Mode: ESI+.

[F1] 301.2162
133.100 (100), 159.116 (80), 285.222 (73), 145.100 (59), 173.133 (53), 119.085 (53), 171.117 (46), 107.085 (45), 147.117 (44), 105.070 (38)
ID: The ion is C20H29O2+. It comes off at 4.9 min.
Peaks: 105.070 = C8H9+ loss of C12H20O2; 107.085 = C8H11+ loss of C12H18O2; 119.085 = C9H11+ loss of C11H18O2; 133.100 = C10H13+ loss of C10H16O2; 145.100 = C11H13+ loss of C9H16O2; 147.117 = C11H15+ loss of C9H14O2; 159.116 = C12H15+ loss of C8H14O2; 171.117 = C13H15+ loss of C7H14O2; 173.133 = C13H17+ loss of C7H12O2

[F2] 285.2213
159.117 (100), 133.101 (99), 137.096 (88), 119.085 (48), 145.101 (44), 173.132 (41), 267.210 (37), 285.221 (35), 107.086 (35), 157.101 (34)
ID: The ion is C20H29O+. It comes off at 4.3 min.
Peaks: 107.086 = C8H11+ loss of C12H18O; 119.085 = C9H11+ loss of C11H18O; 133.101 = C10H13+ loss of C10H16O; 137.096 = C9H13O+ loss of C11H16; 145.101 = C11H13+ loss of C9H16O; 157.101 = C12H13+ loss of C8H16O; 159.117 = C12H15+ loss of C8H14O; 173.132 = C13H17+ loss of C7H12O; 267.210 = C20H27+ loss of H2O; 285.221 = C20H29O+ (precursor)

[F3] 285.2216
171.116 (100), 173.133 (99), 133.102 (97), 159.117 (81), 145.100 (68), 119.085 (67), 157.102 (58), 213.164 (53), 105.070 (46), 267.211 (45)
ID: The ion is C20H29O+. It comes off at 4.6 min.
Peaks: 105.070 = C8H9+ loss of C12H20O; 119.085 = C9H11+ loss of C11H18O; 133.102 = C10H13+ loss of C10H16O; 159.117 = C12H15+ loss of C8H14O; 171.116 = C13H15+ loss of C7H14O; 173.133 = C13H17+ loss of C7H12O; 213.164 = C16H21+ loss of C4H8O; 267.211 = C20H27+ loss of H2O

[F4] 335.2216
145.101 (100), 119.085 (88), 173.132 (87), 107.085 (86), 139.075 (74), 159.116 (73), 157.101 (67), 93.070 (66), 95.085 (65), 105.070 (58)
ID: Ion C20H31O4+, likely [M+H]+ of C20H30O4; structure open. It comes off at 4.7 min.
Peaks: 93.070 = C7H9+; 95.085 = C7H11+; 105.070 = C8H9+; 107.085 = C8H11+; 119.085 = C9H11+; 139.075 = C8H11O2+ loss of C12H20O2; 145.101 = C11H13+ loss of C9H18O4; 157.101 = C12H13+ loss of C8H18O4; 159.116 = C12H15+ loss of C8H16O4; 173.132 = C13H17+ loss of C7H14O4

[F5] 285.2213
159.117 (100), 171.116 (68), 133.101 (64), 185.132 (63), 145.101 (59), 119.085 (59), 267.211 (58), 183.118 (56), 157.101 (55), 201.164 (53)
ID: The ion is C20H29O+. It comes off at 4.2 min.
Peaks: 119.085 = C9H11+ loss of C11H18O; 133.101 = C10H13+ loss of C10H16O; 145.101 = C11H13+ loss of C9H16O; 157.101 = C12H13+ loss of C8H16O; 159.117 = C12H15+ loss of C8H14O; 171.116 = C13H15+ loss of C7H14O; 185.132 = C14H17+ loss of C6H12O; 201.164 = C15H21+ loss of C5H8O; 267.211 = C20H27+ loss of H2O

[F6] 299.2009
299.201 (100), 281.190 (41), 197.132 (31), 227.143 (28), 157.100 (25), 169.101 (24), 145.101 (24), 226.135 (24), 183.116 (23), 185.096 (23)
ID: The ion is C20H27O2+. It comes off at 4.3 min.
Peaks: 145.101 = C11H13+ loss of C9H14O2; 157.100 = C12H13+ loss of C8H14O2; 169.101 = C13H13+ loss of C7H14O2; 183.116 = C14H15+ loss of C6H12O2; 185.096 = C13H13O+ loss of C7H14O; 197.132 = C15H17+ loss of C5H10O2; 226.135 = C16H18O+•; 227.143 = C16H19O+ loss of C4H8O; 281.190 = C20H25O+ loss of H2O; 299.201 = C20H27O2+ (precursor)

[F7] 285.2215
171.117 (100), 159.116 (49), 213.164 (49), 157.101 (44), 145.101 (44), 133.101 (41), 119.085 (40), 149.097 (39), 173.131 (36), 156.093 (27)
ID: The ion is C20H29O+. It comes off at 4.4 min.
Peaks: 119.085 = C9H11+ loss of C11H18O; 133.101 = C10H13+ loss of C10H16O; 145.101 = C11H13+ loss of C9H16O; 149.097 = C10H13O+ loss of C10H16; 156.093 = C12H12+•; 157.101 = C12H13+ loss of C8H16O; 159.116 = C12H15+ loss of C8H14O; 171.117 = C13H15+ loss of C7H14O; 213.164 = C16H21+ loss of C4H8O

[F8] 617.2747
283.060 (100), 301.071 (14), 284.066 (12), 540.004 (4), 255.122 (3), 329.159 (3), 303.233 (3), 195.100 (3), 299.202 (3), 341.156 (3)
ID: Not annotated. It comes off at 5.8 min.

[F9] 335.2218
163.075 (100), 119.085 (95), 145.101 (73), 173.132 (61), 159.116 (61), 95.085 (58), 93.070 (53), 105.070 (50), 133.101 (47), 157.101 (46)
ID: Ion C20H31O4+, likely [M+H]+ of C20H30O4; structure open. It comes off at 4.5 min.
Peaks: 93.070 = C7H9+; 95.085 = C7H11+; 105.070 = C8H9+; 119.085 = C9H11+; 133.101 = C10H13+; 145.101 = C11H13+ loss of C9H18O4; 157.101 = C12H13+ loss of C8H18O4; 159.116 = C12H15+ loss of C8H16O4; 163.075 = C10H11O2+ loss of C10H20O2; 173.132 = C13H17+ loss of C7H14O4

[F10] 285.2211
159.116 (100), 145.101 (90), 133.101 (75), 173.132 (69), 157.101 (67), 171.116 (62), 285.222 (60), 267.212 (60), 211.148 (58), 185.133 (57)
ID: The ion is C20H29O+. It comes off at 4.8 min.
Peaks: 133.101 = C10H13+ loss of C10H16O; 145.101 = C11H13+ loss of C9H16O; 157.101 = C12H13+ loss of C8H16O; 159.116 = C12H15+ loss of C8H14O; 171.116 = C13H15+ loss of C7H14O; 173.132 = C13H17+ loss of C7H12O; 185.133 = C14H17+ loss of C6H12O; 211.148 = C16H19+ loss of C4H10O; 285.222 = C20H29O+ (precursor)

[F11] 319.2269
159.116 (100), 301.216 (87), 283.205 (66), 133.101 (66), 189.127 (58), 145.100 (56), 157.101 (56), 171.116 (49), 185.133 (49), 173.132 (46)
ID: The ion is C20H31O3+. It comes off at 5.0 min.
Peaks: 133.101 = C10H13+ loss of C10H18O3; 145.100 = C11H13+ loss of C9H18O3; 157.101 = C12H13+ loss of C8H18O3; 159.116 = C12H15+ loss of C8H16O3; 173.132 = C13H17+ loss of C7H14O3; 189.127 = C13H17O+ loss of C7H14O2; 283.205 = C20H27O+ loss of 2 H2O; 301.216 = C20H29O2+ loss of H2O

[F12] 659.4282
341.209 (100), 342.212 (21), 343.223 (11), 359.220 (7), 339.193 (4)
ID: The ion is C40H60NaO6+. It comes off at 4.9 min.
Peaks: 339.193 = C20H28NaO3+; 341.209 = C20H30NaO3+; 343.223 = C20H32NaO3+

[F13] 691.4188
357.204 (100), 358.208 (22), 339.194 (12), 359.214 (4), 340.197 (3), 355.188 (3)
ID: The ion is C40H60NaO8+. It comes off at 4.3 min.

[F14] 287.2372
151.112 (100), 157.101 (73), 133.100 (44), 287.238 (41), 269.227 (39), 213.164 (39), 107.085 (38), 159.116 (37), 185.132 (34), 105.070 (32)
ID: The ion is C20H31O+. It comes off at 5.1 min.
Peaks: 105.070 = C8H9+ loss of C12H22O; 107.085 = C8H11+ loss of C12H20O; 133.100 = C10H13+ loss of C10H18O; 151.112 = C10H15O+ loss of C10H16; 157.101 = C12H13+ loss of C8H18O; 159.116 = C12H15+ loss of C8H16O; 185.132 = C14H17+ loss of C6H14O; 213.164 = C16H21+ loss of C4H10O; 269.227 = C20H29+ loss of H2O; 287.238 = C20H31O+ (precursor)

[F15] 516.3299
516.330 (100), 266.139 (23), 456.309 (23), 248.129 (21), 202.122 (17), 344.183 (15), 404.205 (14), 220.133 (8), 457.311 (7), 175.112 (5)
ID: Ion C28H47NNaO6+, likely [M+Na]+ of C28H47NO6; structure open. It comes off at 6.2 min.
Peaks: 175.112 = C12H15O+; 202.122 = C13H16NO+; 220.133 = C13H18NO2+; 266.139 = C14H20NO4+; 344.183 = C18H27NNaO4+ loss of C10H20O2; 404.205 = C20H31NNaO6+ loss of C8H16; 516.330 = C28H47NNaO6+ (precursor)

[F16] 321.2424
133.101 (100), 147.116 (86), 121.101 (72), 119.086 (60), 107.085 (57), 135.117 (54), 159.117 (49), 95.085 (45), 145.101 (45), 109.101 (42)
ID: The ion is C20H33O3+. It comes off at 4.1 min.
Peaks: 95.085 = C7H11+; 107.085 = C8H11+; 109.101 = C8H13+; 119.086 = C9H11+; 121.101 = C9H13+; 133.101 = C10H13+ loss of C10H20O3; 135.117 = C10H15+ loss of C10H18O3; 145.101 = C11H13+ loss of C9H20O3; 147.116 = C11H15+ loss of C9H18O3; 159.117 = C12H15+ loss of C8H18O3

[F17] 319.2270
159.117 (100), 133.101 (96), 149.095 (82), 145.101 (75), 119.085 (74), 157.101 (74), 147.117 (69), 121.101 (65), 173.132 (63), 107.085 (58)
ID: The ion is C20H31O3+. It comes off at 4.1 min.
Peaks: 107.085 = C8H11+; 119.085 = C9H11+; 121.101 = C9H13+ loss of C11H18O3; 133.101 = C10H13+ loss of C10H18O3; 145.101 = C11H13+ loss of C9H18O3; 147.117 = C11H15+ loss of C9H16O3; 149.095 = C10H13O+ loss of C10H18O2; 157.101 = C12H13+ loss of C8H18O3; 159.117 = C12H15+ loss of C8H16O3; 173.132 = C13H17+ loss of C7H14O3

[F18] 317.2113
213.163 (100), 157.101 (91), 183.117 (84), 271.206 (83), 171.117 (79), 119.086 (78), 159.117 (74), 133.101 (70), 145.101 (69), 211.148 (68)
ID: The ion is C20H29O3+. It comes off at 4.2 min.
Peaks: 119.086 = C9H11+ loss of C11H18O3; 133.101 = C10H13+ loss of C10H16O3; 145.101 = C11H13+ loss of C9H16O3; 157.101 = C12H13+ loss of C8H16O3; 159.117 = C12H15+ loss of C8H14O3; 171.117 = C13H15+ loss of C7H14O3; 183.117 = C14H15+ loss of C6H14O3; 211.148 = C16H19+ loss of C4H10O3; 213.163 = C16H21+ loss of C4H8O3; 271.206 = C19H27O+ loss of CH2O2

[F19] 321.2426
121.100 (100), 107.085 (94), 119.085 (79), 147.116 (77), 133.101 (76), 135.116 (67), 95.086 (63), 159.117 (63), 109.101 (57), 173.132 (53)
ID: The ion is C20H33O3+. It comes off at 4.3 min.
Peaks: 95.086 = C7H11+; 107.085 = C8H11+; 109.101 = C8H13+; 119.085 = C9H11+; 121.100 = C9H13+; 133.101 = C10H13+ loss of C10H20O3; 135.116 = C10H15+ loss of C10H18O3; 147.116 = C11H15+ loss of C9H18O3; 159.117 = C12H15+ loss of C8H18O3; 173.132 = C13H17+ loss of C7H16O3

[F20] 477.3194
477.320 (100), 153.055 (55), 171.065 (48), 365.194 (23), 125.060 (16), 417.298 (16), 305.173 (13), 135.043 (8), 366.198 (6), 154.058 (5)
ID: Ion C26H46NaO6+, likely [M+Na]+ of C26H46O6; structure open. It comes off at 6.7 min.
Peaks: 125.060 = C7H9O2+; 135.043 = C8H7O2+; 153.055 = C8H9O3+; 171.065 = C8H11O4+; 477.320 = C26H46NaO6+ (precursor)
Possible structures for C26H46O6 [M+Na]+ (probability): CCCCC(CC)COC(=O)C1CCC(OC(C)=O)CC1C(=O)OCC(CC)CCCC (in silico) 6%; CCCCC(CC)COC(=O)C1CC(OC(C)=O)CC(C(=O)OCC(CC)CCCC)C1 (in silico) 4%; something else 90%

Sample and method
Organism: Ochroconis constricta
Acquired on: impact HD
Preparation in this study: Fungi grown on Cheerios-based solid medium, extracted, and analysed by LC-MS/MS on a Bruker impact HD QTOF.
Sample: material: fungal culture extract; medium: Cheerios-based medium
Project: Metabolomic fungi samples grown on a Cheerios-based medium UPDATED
